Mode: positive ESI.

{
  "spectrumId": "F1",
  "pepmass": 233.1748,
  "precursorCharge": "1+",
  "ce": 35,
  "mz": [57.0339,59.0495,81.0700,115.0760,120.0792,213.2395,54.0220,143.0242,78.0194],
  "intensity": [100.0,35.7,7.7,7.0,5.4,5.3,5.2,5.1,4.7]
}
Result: The ion is C12H25O4+. RT = 3.0 min.
Structure candidates, most likely first: C=CCOCC(C)OCC(C)OCC(C)O as [M+H]+ (0.05) | Tetrapropylene glycol, CC(O)COC(C)COC(C)COC(C)CO as [M+H-H2O]+ (0.05) | none of these (0.90)
Peak assignments: 57.0339: C3H5O+ | 59.0495: C3H7O+ | 81.0700: C6H9+ | 115.0760: C6H11O2+

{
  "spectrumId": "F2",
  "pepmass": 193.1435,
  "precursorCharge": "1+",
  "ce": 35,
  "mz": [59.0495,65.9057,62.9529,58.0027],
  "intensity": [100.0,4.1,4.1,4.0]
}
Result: The ion is C9H21O4+. RT = 2.9 min.
Peak assignments: 59.0495: C3H7O+

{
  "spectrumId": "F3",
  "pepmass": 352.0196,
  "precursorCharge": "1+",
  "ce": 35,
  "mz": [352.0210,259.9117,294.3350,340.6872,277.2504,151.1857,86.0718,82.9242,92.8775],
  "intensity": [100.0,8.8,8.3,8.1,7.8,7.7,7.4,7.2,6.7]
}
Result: No confident match or formula. RT = 3.0 min

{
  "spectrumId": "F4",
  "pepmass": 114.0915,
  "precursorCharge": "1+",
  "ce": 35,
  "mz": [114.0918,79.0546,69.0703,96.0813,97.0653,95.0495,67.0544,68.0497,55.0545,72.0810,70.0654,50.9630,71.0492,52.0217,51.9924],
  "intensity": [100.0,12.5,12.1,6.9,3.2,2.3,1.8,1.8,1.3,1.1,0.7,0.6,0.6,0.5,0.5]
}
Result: The ion is C6H12NO+. RT = 3.0 min.
Peak assignments: 55.0545: C4H7+ | 67.0544: C5H7+ | 68.0497: C4H6N+ | 69.0703: C5H9+ | 70.0654: C4H8N+ | 71.0492: C4H7O+ | 72.0810: C4H10N+ | 79.0546: C6H7+ | 96.0813: C6H10N+ | 97.0653: C6H9O+ | 114.0918: precursor

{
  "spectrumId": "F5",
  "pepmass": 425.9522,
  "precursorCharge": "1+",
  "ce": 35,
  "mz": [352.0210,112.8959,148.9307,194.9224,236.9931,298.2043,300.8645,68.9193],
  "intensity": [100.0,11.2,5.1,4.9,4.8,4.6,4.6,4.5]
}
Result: Not annotated. RT = 2.9 min

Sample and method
Organism or sample type: Vibrio cholerae
MS platform: Thermo Fusion Orbitrap
Strain: N16961 background
Method: hilic pos
Material: bacterial cells
Genotype: wild type
Run details: sample source: Bacterial origin
Dataset: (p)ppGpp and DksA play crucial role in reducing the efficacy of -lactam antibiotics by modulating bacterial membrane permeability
